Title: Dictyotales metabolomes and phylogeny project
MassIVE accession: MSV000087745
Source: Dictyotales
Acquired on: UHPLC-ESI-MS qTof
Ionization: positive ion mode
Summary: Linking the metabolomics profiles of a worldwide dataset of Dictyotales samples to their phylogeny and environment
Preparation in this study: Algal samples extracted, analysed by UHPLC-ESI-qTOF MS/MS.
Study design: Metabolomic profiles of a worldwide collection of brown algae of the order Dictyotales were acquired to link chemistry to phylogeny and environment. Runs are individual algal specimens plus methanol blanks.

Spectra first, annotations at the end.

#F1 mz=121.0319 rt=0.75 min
44.9794 (94, CHS+), 45.9876 (241), 46.9951 (643, CH3S+), 47.9987 (25), 48.9909 (26), 58.0649 (19), 59.0687 (22), 60.0194 (31), 61.0105 (515, C2H5S+), 62.0184 (999), 63.0267 (116, C2H7S+), 103.0215 (36), 106.0087 (36), 121.0313 (836, C4H9O2S+ (precursor))
#F2 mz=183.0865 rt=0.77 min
45.0341 (187), 55.0178 (88, C3H3O+), 55.0543 (222, C4H7+), 57.0334 (350, C3H5O+), 61.0283 (276, C2H5O2+), 69.0334 (999, C4H5O+), 83.0492 (379, C5H7O+), 85.0282 (427, C4H5O2+), 87.0439 (132, C4H7O2+), 99.0448 (279, C5H7O2+), 103.0392 (86, C4H7O3+), 111.0439 (230, C6H7O2+), 121.0319 (101), 129.0550 (88, C6H9O3+)
#F3 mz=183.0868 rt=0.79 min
45.0335 (93), 53.0383 (95, C4H5+), 55.0543 (253, C4H7+), 57.0336 (318, C3H5O+), 61.0284 (273, C2H5O2+), 69.0335 (999, C4H5O+), 83.0492 (384, C5H7O+), 85.0284 (535, C4H5O2+), 87.0446 (115, C4H7O2+), 99.0441 (225, C5H7O2+), 103.0390 (102, C4H7O3+), 111.0445 (259, C6H7O2+), 121.0316 (74), 129.0543 (106, C6H9O3+)
#F4 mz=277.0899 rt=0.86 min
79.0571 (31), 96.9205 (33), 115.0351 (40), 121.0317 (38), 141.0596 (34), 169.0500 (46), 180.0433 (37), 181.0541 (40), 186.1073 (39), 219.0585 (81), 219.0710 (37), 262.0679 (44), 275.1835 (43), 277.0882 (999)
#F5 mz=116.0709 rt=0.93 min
53.0380 (138, C4H5+), 56.0496 (794, C3H6N+), 57.0348 (117), 58.0303 (95), 58.0646 (191, C3H8N+), 59.0723 (117), 60.9074 (88), 71.0498 (424, C4H7O+), 72.0817 (67, C4H10N+), 84.0436 (999, C4H6NO+), 90.9483 (226), 99.0432 (335, C5H7O2+), 100.0483 (74), 108.9583 (127)
#F6 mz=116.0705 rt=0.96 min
53.0015 (70, C3HO+), 53.0400 (55), 55.0530 (89), 56.0493 (999, C3H6N+), 57.0525 (57), 58.0647 (104, C3H8N+), 71.0498 (357, C4H7O+), 72.0489 (42), 84.0445 (950, C4H6NO+), 90.9450 (105), 90.9546 (46), 91.0540 (48), 99.0445 (338, C5H7O2+), 108.9626 (85)
#F7 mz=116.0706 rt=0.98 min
45.0327 (49, C2H5O+), 54.0337 (39), 55.0543 (46, C4H7+), 56.0259 (113), 56.0493 (999, C3H6N+), 58.0630 (46), 58.0660 (44, C3H8N+), 71.0487 (479, C4H7O+), 84.0444 (722, C4H6NO+), 89.0384 (56), 98.0620 (40), 99.0437 (336, C5H7O2+), 100.0369 (40), 108.9585 (161)
#F8 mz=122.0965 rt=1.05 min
51.0240 (48), 53.0388 (73, C4H5+), 77.0389 (73, C6H5+ phenyl), 78.0307 (12), 79.0539 (127, C6H7+), 95.0497 (72), 96.0438 (15), 102.0074 (12), 103.0542 (160), 105.0455 (61), 105.0700 (999, C8H9+), 106.0733 (46), 116.9665 (17), 118.9616 (20)
#F9 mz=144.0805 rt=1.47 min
55.9343 (68), 89.0379 (82, C7H5+), 90.0462 (77, C7H6+•), 90.9499 (62), 91.0544 (154, C7H7+), 103.0541 (49, C8H7+), 108.9567 (79), 115.0538 (452, C9H7+), 116.0618 (49, C9H8+•), 117.0582 (185, C8H7N+•), 117.0700 (259, C9H9+), 128.0515 (73), 142.0645 (58), 144.0806 (999, C10H10N+ (precursor))
#F10 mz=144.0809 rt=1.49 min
89.0381 (110, C7H5+), 90.0462 (96, C7H6+•), 91.0543 (224, C7H7+), 103.0544 (93, C8H7+), 115.0541 (419, C9H7+), 116.0593 (55), 116.0658 (51), 117.0573 (281, C8H7N+•), 117.0694 (196, C9H9+), 118.0665 (46), 126.9702 (46), 127.0565 (55), 142.0644 (90), 144.0806 (999, C10H10N+ (precursor))
#F11 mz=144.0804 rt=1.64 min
89.0385 (42, C7H5+), 90.0457 (54, C7H6+•), 91.0546 (169, C7H7+), 102.0479 (21), 103.0541 (20, C8H7+), 115.0542 (271, C9H7+), 116.0609 (44), 117.0572 (180, C8H7N+•), 117.0697 (217, C9H9+), 118.0621 (26), 118.0709 (19), 128.0503 (33, C9H6N+), 142.0641 (36), 144.0806 (999, C10H10N+ (precursor))
#F12 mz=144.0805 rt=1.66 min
89.0384 (63, C7H5+), 90.0467 (70, C7H6+•), 91.0542 (161, C7H7+), 92.0568 (22), 103.0545 (27, C8H7+), 115.0541 (322, C9H7+), 116.0509 (23), 116.0626 (36, C9H8+•), 117.0571 (163, C8H7N+•), 117.0698 (220, C9H9+), 118.0633 (32), 128.0497 (29, C9H6N+), 142.0644 (59), 144.0807 (999, C10H10N+ (precursor))

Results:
F1 (121.0319): Composition C4H9O2S+; not identified further. Likely class: Carboxylic acids and derivatives.
F2 (183.0865): Formula C6H14O6, ion [M+H]+. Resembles Mannitol (OC(CO)C(O)C(O)C(O)CO) but not peak for peak; possibly an isomer.
F3 (183.0868): Formula C6H14O6, ion [M+H]+. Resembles Mannitol (OC(C(O)CO)C(O)C(O)CO) but not peak for peak; possibly an isomer.
F4 (277.0899): No confident match or formula.
F5 (116.0709): Likely formula C5H9NO2 ([M+H]+, ion C5H10NO2+).
Candidates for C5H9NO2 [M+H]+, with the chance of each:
- 2-methoxy-3,4-dihydro-2H-pyrrol-5-ol, COC1CCC(O)=N1 0.05
- methyl (E)-4-aminobut-2-enoate, COC(=O)C=CCN 0.05
- something else 0.90
F6 (116.0705): Likely formula C5H9NO2 ([M+H]+, ion C5H10NO2+).
Candidates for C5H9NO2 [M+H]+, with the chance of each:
- 2-methoxy-3,4-dihydro-2H-pyrrol-5-ol, COC1CCC(O)=N1 0.05
- methyl (E)-4-aminobut-2-enoate, COC(=O)C=CCN 0.05
- something else 0.90
F7 (116.0706): Composition C5H10NO2+; not identified further.
F8 (122.0965): C8H11N, seen as [M+H]+. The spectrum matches Phenethylamine, c1ccc(CCN)cc1 (MSI level 2).
F9 (144.0805): Composition C10H10N+; not identified further. Likely class: Indoles and derivatives.
F10 (144.0809): Composition C10H10N+; not identified further.
F11 (144.0804): Composition C10H10N+; not identified further.
F12 (144.0805): Composition C10H10N+; not identified further.
